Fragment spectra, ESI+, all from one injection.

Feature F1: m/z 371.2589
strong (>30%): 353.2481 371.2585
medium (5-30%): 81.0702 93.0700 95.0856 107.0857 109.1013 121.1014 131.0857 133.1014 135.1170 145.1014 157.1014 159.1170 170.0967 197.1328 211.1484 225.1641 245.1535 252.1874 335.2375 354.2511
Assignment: Composition C24H35O3+; not identified further. Likely class: Steroids and steroid derivatives. RT 4.0 min.
Annotated peaks: 81.0702 C6H9+; 93.0700 C7H9+; 95.0856 C7H11+; 107.0857 C8H11+; 109.1013 C8H13+; 131.0857 C10H11+; 133.1014 C10H13+; 135.1170 C10H15+; 145.1014 C11H13+; 157.1014 C12H13+; 159.1170 C12H15+; 197.1328 C15H17+; 211.1484 C16H19+; 225.1641 C17H21+; 245.1535 C16H21O2+; 252.1874 C19H24+•; 335.2375 C24H31O+ loss of 2 H2O; 353.2481 C24H33O2+ loss of H2O; 371.2585 precursor

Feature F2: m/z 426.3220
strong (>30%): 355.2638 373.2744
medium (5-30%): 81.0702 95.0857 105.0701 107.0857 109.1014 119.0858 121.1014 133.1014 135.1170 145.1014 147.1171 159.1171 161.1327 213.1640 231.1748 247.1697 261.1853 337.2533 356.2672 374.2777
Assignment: Formula C24H40O5, ion [M+NH4]+. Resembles cholic acid (CC(CCC(=O)O)C1CCC2C3C(O)CC4CC(O)CCC4(C)C3CC(O)C12C) but not peak for peak; possibly an isomer. Belongs to Steroids and steroid derivatives. RT 4.1 min.
Annotated peaks: 81.0702 C6H9+; 95.0857 C7H11+; 105.0701 C8H9+; 107.0857 C8H11+; 119.0858 C9H11+; 133.1014 C10H13+; 135.1170 C10H15+; 145.1014 C11H13+; 147.1171 C11H15+; 159.1171 C12H15+; 161.1327 C12H17+; 213.1640 C16H21+; 337.2533 C24H33O+ loss of H11NO4; 355.2638 C24H35O2+ loss of H9NO3; 373.2744 C24H37O3+ loss of 2 H2O + NH3

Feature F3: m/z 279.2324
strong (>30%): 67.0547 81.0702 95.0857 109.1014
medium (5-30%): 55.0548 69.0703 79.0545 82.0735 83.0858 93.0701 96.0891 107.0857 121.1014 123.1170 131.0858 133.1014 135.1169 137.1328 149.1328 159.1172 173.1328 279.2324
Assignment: Composition C18H31O2+; not identified further. Likely class: Fatty Acyls. RT 4.1 min.
Annotated peaks: 55.0548 C4H7+; 67.0547 C5H7+; 69.0703 C5H9+; 79.0545 C6H7+; 81.0702 C6H9+; 83.0858 C6H11+; 93.0701 C7H9+; 95.0857 C7H11+; 107.0857 C8H11+; 109.1014 C8H13+; 123.1170 C9H15+; 131.0858 C10H11+; 133.1014 C10H13+; 135.1169 C10H15+; 137.1328 C10H17+; 149.1328 C11H17+; 279.2324 precursor

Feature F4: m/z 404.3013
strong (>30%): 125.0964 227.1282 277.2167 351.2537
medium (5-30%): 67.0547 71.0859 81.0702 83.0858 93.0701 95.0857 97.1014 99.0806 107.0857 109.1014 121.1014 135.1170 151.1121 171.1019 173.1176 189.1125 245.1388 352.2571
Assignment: Likely formula C21H38O6 ([M+NH4]+, ion C21H42NO6+). RT 4.2 min.
Annotated peaks: 67.0547 C5H7+; 71.0859 C5H11+; 81.0702 C6H9+; 83.0858 C6H11+; 93.0701 C7H9+; 95.0857 C7H11+; 97.1014 C7H13+; 99.0806 C6H11O+; 107.0857 C8H11+; 109.1014 C8H13+; 125.0964 C8H13O+; 135.1170 C10H15+; 151.1121 C10H15O+; 171.1019 C9H15O3+; 173.1176 C9H17O3+; 189.1125 C9H17O4+; 245.1388 C12H21O5+; 277.2167 C18H29O2+; 351.2537 C21H35O4+ loss of 2 H2O + NH3

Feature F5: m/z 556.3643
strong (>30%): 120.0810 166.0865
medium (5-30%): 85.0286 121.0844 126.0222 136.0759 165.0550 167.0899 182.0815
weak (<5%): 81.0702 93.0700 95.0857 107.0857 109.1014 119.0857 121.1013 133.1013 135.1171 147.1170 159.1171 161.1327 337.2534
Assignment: Phe-CA, CC(CCC(=O)NC(Cc1ccccc1)C(=O)O)C1CCC2C3C(O)CC4CC(O)CCC4(C)C3CC(O)C12C or a close isomer (C33H49NO6, [M+H]+). Likely class: Steroids and steroid derivatives. RT 4.2 min.
Annotated peaks: 85.0286 C4H5O2+; 95.0857 C7H11+; 107.0857 C8H11+; 109.1014 C8H13+; 119.0857 C9H11+; 120.0810 C8H10N+; 135.1171 C10H15+; 136.0759 C8H10NO+; 147.1170 C11H15+; 159.1171 C12H15+; 161.1327 C12H17+; 165.0550 C9H9O3+; 166.0865 C9H12NO2+; 182.0815 C9H12NO3+; 337.2534 C24H33O+

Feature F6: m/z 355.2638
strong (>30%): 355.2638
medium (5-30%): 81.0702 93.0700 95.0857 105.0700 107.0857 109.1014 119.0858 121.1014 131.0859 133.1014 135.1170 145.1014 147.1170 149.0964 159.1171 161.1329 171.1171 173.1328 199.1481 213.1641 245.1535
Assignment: Composition C24H35O2+; not identified further. Likely class: Steroids and steroid derivatives. Possibly formed in the source. RT 4.2 min.
Annotated peaks: 81.0702 C6H9+; 93.0700 C7H9+; 95.0857 C7H11+; 105.0700 C8H9+; 107.0857 C8H11+; 109.1014 C8H13+; 119.0858 C9H11+; 131.0859 C10H11+; 133.1014 C10H13+; 135.1170 C10H15+; 145.1014 C11H13+; 147.1170 C11H15+; 149.0964 C10H13O+; 159.1171 C12H15+; 161.1329 C12H17+; 171.1171 C13H15+; 173.1328 C13H17+; 199.1481 C15H19+; 213.1641 C16H21+; 245.1535 C16H21O2+; 355.2638 precursor

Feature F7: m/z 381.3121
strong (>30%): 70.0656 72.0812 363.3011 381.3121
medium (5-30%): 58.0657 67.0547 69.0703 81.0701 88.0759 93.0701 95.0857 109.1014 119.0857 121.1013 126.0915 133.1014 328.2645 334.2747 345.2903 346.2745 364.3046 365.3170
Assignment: Likely formula C22H40N2O3 ([M+H]+, ion C22H41N2O3+). RT 4.2 min.
Annotated peaks: 58.0657 C3H8N+; 67.0547 C5H7+; 69.0703 C5H9+; 70.0656 C4H8N+; 72.0812 C4H10N+; 81.0701 C6H9+; 88.0759 C4H10NO+; 93.0701 C7H9+; 95.0857 C7H11+; 109.1014 C8H13+; 119.0857 C9H11+; 126.0915 C7H12NO+; 133.1014 C10H13+; 328.2645 C22H34NO+ loss of 2 H2O + NH3; 334.2747 C21H36NO2+ loss of CH5NO; 345.2903 C22H37N2O+ loss of 2 H2O; 346.2745 C22H36NO2+ loss of H2O + NH3; 363.3011 C22H39N2O2+ loss of H2O; 381.3121 precursor

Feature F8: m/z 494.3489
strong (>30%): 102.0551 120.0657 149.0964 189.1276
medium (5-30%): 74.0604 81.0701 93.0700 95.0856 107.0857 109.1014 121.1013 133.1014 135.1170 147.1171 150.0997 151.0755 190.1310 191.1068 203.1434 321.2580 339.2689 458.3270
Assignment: Tentative: Thr-UDCA (C28H47NO6, [M+H]+), C1(C(C)CCC(=O)NC(C(=O)O)C(C)O)CCC2C3C(O)CC4CC(O)CCC4(C)C3CCC12C, or a close isomer. The spectrum does not separate it from Thr-HDCA (CC(O)C(NC(=O)CCC(C)C1CCC2C3CC(O)C4CC(O)CCC4(C)C3CCC12C)C(=O)O). RT 4.2 min.
Annotated peaks: 81.0701 C6H9+; 93.0700 C7H9+; 95.0856 C7H11+; 102.0551 C4H8NO2+; 107.0857 C8H11+; 109.1014 C8H13+; 120.0657 C4H10NO3+; 133.1014 C10H13+; 135.1170 C10H15+; 147.1171 C11H15+; 189.1276 C13H17O+; 458.3270 C28H44NO4+ loss of 2 H2O

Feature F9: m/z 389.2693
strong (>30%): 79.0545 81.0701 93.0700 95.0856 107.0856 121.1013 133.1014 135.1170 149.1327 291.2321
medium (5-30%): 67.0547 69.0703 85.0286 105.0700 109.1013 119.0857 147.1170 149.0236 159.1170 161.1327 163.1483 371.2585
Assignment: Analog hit: ChenoDeoxyCholic acid | CC(CCC(=O)O)C1CCC2C3C(O)CC4CC(O)CCC4(C)C3CCC12C | [M+H-H2O]+ | delta +13.9793 | +O -H2. (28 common, 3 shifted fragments) Ion formula C24H37O4+. The scaffold is a hypothesis. RT 4.4 min.
Annotated peaks: 67.0547 C5H7+; 69.0703 C5H9+; 79.0545 C6H7+; 81.0701 C6H9+; 93.0700 C7H9+; 95.0856 C7H11+; 105.0700 C8H9+; 107.0856 C8H11+; 109.1013 C8H13+; 119.0857 C9H11+; 133.1014 C10H13+; 135.1170 C10H15+; 147.1170 C11H15+; 149.1327 C11H17+; 159.1170 C12H15+; 161.1327 C12H17+; 163.1483 C12H19+; 371.2585 C24H35O3+ loss of H2O

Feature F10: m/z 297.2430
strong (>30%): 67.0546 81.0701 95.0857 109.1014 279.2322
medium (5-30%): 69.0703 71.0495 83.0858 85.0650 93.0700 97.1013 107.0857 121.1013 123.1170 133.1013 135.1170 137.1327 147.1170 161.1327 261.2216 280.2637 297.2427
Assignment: Composition C18H33O3+; not identified further. RT 4.4 min.
Annotated peaks: 67.0546 C5H7+; 69.0703 C5H9+; 71.0495 C4H7O+; 81.0701 C6H9+; 83.0858 C6H11+; 85.0650 C5H9O+; 93.0700 C7H9+; 95.0857 C7H11+; 97.1013 C7H13+; 107.0857 C8H11+; 109.1014 C8H13+; 123.1170 C9H15+; 133.1013 C10H13+; 135.1170 C10H15+; 137.1327 C10H17+; 147.1170 C11H15+; 161.1327 C12H17+; 261.2216 C18H29O+ loss of 2 H2O; 279.2322 C18H31O2+ loss of H2O; 297.2427 precursor

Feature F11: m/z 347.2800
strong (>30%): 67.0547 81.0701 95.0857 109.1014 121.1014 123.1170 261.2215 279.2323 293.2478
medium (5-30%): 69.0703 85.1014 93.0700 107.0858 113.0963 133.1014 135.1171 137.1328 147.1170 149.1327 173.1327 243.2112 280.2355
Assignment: Likely formula C19H38O5 ([M+H]+, ion C19H39O5+). Likely class: Fatty Acyls. RT 4.4 min.
Structure candidates for C19H38O5 [M+H]+, most likely first: methyl (9S,12S,13S)-9,12,13-trihydroxyoctadecanoate, CCCCCC(O)C(O)CCC(O)CCCCCCCC(=O)OC: 0.30; methyl 9,10,13-trihydroxyoctadecanoate, CCCCCC(O)CCC(O)C(O)CCCCCCCC(=O)OC: 0.05; methyl 9,10,12-trihydroxyoctadecanoate, CCCCCCC(O)CC(O)C(O)CCCCCCCC(=O)OC: 0.03; CCCCCC(O)C(O)CC(O)CCCCCCCCC(=O)OC (in silico): 0.03; none of these: 0.59
Annotated peaks: 67.0547 C5H7+; 69.0703 C5H9+; 81.0701 C6H9+; 85.1014 C6H13+; 93.0700 C7H9+; 95.0857 C7H11+; 107.0858 C8H11+; 109.1014 C8H13+; 113.0963 C7H13O+; 123.1170 C9H15+; 133.1014 C10H13+; 135.1171 C10H15+; 137.1328 C10H17+; 147.1170 C11H15+; 149.1327 C11H17+; 173.1327 C13H17+; 243.2112 C18H27+; 261.2215 C18H29O+ loss of CH10O4; 279.2323 C18H31O2+ loss of CH8O3; 293.2478 C19H33O2+ loss of 3 H2O

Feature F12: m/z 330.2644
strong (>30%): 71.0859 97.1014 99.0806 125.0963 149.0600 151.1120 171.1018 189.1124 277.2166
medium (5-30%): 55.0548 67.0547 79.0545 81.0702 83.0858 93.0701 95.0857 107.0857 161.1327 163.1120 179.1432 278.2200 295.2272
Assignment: Likely formula C18H32O4 ([M+NH4]+, ion C18H36NO4+). RT 4.5 min.
Annotated peaks: 55.0548 C4H7+; 67.0547 C5H7+; 71.0859 C5H11+; 79.0545 C6H7+; 81.0702 C6H9+; 83.0858 C6H11+; 93.0701 C7H9+; 95.0857 C7H11+; 97.1014 C7H13+; 99.0806 C6H11O+; 107.0857 C8H11+; 125.0963 C8H13O+; 149.0600 C9H9O2+; 151.1120 C10H15O+; 161.1327 C12H17+; 163.1120 C11H15O+; 171.1018 C9H15O3+; 179.1432 C12H19O+; 189.1124 C9H17O4+; 277.2166 C18H29O2+ loss of 2 H2O + NH3; 295.2272 C18H31O3+ loss of H2O + NH3

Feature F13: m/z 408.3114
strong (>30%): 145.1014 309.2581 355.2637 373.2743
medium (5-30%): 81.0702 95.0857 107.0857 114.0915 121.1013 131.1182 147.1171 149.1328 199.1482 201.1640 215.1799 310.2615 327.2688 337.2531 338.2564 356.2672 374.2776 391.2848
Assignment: Composition C24H42NO4+; not identified further. Likely class: Steroids and steroid derivatives. RT 4.5 min.
Annotated peaks: 81.0702 C6H9+; 95.0857 C7H11+; 107.0857 C8H11+; 145.1014 C11H13+; 147.1171 C11H15+; 149.1328 C11H17+; 199.1482 C15H19+; 201.1640 C15H21+; 215.1799 C16H23+; 309.2581 C23H33+ loss of CH9NO4; 327.2688 C23H35O+ loss of CH7NO3; 337.2531 C24H33O+ loss of H9NO3; 355.2637 C24H35O2+ loss of 2 H2O + NH3; 373.2743 C24H37O3+ loss of H2O + NH3; 391.2848 C24H39O4+ loss of NH3

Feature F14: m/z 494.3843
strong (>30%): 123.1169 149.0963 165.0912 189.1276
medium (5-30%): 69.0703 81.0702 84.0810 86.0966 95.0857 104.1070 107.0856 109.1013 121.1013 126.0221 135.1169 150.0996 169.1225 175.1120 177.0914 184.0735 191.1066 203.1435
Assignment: Composition C29H52NO5+; not identified further. RT 4.6 min.
Annotated peaks: 69.0703 C5H9+; 81.0702 C6H9+; 95.0857 C7H11+; 107.0856 C8H11+; 109.1013 C8H13+; 123.1169 C9H15+; 135.1169 C10H15+; 149.0963 C10H13O+; 165.0912 C10H13O2+; 169.1225 C10H17O2+; 175.1120 C12H15O+; 177.0914 C11H13O2+; 184.0735 C9H12O4+•; 189.1276 C13H17O+; 191.1066 C12H15O2+; 203.1435 C14H19O+

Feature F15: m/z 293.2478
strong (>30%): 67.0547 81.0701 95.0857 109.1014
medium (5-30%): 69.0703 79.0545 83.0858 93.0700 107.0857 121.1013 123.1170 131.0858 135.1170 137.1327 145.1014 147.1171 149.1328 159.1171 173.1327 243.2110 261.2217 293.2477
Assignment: Composition C19H33O2+; not identified further. Likely class: Fatty Acyls. RT 4.6 min.
Annotated peaks: 67.0547 C5H7+; 69.0703 C5H9+; 79.0545 C6H7+; 81.0701 C6H9+; 83.0858 C6H11+; 93.0700 C7H9+; 95.0857 C7H11+; 107.0857 C8H11+; 109.1014 C8H13+; 123.1170 C9H15+; 131.0858 C10H11+; 135.1170 C10H15+; 137.1327 C10H17+; 145.1014 C11H13+; 147.1171 C11H15+; 149.1328 C11H17+; 159.1171 C12H15+; 243.2110 C18H27+ loss of CH6O2; 261.2217 C18H29O+ loss of CH4O; 293.2477 precursor

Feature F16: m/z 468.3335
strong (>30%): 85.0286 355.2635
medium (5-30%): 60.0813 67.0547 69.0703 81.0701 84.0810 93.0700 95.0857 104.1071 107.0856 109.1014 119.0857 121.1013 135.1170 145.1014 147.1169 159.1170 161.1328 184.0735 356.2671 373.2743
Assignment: [M+H]+ of CAR 19:3;O2, C26H45NO6 (rule-based lipid annotation). RT 4.7 min.
Annotated peaks: 60.0813 C3H10N+; 67.0547 C5H7+; 69.0703 C5H9+; 81.0701 C6H9+; 84.0810 C5H10N+; 85.0286 C4H5O2+; 93.0700 C7H9+; 95.0857 C7H11+; 104.1071 C5H14NO+; 107.0856 C8H11+; 109.1014 C8H13+; 119.0857 C9H11+; 135.1170 C10H15+; 145.1014 C11H13+; 147.1169 C11H15+; 159.1170 C12H15+; 161.1328 C12H17+; 184.0735 C9H12O4+•; 355.2635 C24H35O2+; 373.2743 C24H37O3+ loss of C2H9NO3

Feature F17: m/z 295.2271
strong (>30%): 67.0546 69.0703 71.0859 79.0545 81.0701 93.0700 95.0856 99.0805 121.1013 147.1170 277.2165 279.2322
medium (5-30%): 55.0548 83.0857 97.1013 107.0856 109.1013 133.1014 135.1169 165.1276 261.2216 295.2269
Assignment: Composition C18H31O3+; not identified further. RT 4.7 min.
Annotated peaks: 55.0548 C4H7+; 67.0546 C5H7+; 69.0703 C5H9+; 71.0859 C5H11+; 79.0545 C6H7+; 81.0701 C6H9+; 83.0857 C6H11+; 93.0700 C7H9+; 95.0856 C7H11+; 97.1013 C7H13+; 99.0805 C6H11O+; 107.0856 C8H11+; 109.1013 C8H13+; 133.1014 C10H13+; 135.1169 C10H15+; 147.1170 C11H15+; 165.1276 C11H17O+; 277.2165 C18H29O2+ loss of H2O; 295.2269 precursor

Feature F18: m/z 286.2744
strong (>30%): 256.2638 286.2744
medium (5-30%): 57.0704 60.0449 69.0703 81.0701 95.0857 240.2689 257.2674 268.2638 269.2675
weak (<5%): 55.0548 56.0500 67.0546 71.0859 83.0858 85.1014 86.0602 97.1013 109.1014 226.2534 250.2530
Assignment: Likely formula C17H35NO2 ([M+H]+, ion C17H36NO2+). RT 4.7 min.
Structure candidates for C17H35NO2 [M+H]+, most likely first: 3-dehydro-15-methylhexadecasphinganine, CC(C)CCCCCCCCCCCC(=O)C(N)CO: 0.15; 2-amino-1-hydroxyheptadecan-3-one, CCCCCCCCCCCCCCC(=O)C(N)CO: 0.07; none of these: 0.78
Annotated peaks: 55.0548 C4H7+; 56.0500 C3H6N+; 57.0704 C4H9+; 60.0449 C2H6NO+; 67.0546 C5H7+; 69.0703 C5H9+; 71.0859 C5H11+; 81.0701 C6H9+; 83.0858 C6H11+; 85.1014 C6H13+; 86.0602 C4H8NO+; 95.0857 C7H11+; 97.1013 C7H13+; 109.1014 C8H13+; 226.2534 C15H32N+ loss of C2H4O2; 240.2689 C16H34N+ loss of CH2O2; 250.2530 C17H32N+ loss of 2 H2O; 256.2638 C16H34NO+ loss of CH2O; 268.2638 C17H34NO+ loss of H2O; 286.2744 precursor

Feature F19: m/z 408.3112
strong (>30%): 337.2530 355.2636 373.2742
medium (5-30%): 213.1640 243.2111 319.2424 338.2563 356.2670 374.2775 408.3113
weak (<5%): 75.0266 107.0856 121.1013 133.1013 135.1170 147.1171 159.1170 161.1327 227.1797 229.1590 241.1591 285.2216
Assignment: Composition C24H42NO4+; not identified further. Likely class: Steroids and steroid derivatives. RT 4.8 min.
Annotated peaks: 147.1171 C11H15+; 159.1170 C12H15+; 213.1640 C16H21+; 243.2111 C18H27+; 319.2424 C24H31+ loss of H11NO4; 337.2530 C24H33O+ loss of H9NO3; 355.2636 C24H35O2+ loss of 2 H2O + NH3; 373.2742 C24H37O3+ loss of H2O + NH3; 408.3113 precursor

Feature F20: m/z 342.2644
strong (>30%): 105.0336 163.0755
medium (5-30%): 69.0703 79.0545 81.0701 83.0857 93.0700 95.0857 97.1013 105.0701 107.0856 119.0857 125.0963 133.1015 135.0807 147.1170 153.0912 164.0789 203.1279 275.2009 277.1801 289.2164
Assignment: Likely formula C19H32O4 ([M+NH4]+, ion C19H36NO4+). RT 5.0 min.
Annotated peaks: 69.0703 C5H9+; 79.0545 C6H7+; 81.0701 C6H9+; 83.0857 C6H11+; 93.0700 C7H9+; 95.0857 C7H11+; 97.1013 C7H13+; 105.0336 C7H5O+; 105.0701 C8H9+; 107.0856 C8H11+; 119.0857 C9H11+; 125.0963 C8H13O+; 133.1015 C10H13+; 135.0807 C9H11O+; 147.1170 C11H15+; 153.0912 C9H13O2+; 163.0755 C10H11O2+; 203.1279 C10H19O4+; 275.2009 C18H27O2+ loss of CH9NO2; 289.2164 C19H29O2+ loss of 2 H2O + NH3

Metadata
Organism: Mus musculus
Acquired on: Q Exactive
Preparation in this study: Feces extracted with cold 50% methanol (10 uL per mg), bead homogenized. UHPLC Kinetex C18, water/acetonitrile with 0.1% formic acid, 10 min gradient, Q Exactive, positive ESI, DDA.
Sample metadata: material: feces; method: C18 positive mode DDA Q Exactive
Dataset: Maternal Infant Mouse Antibiotics
Keywords: antibiotics, milk
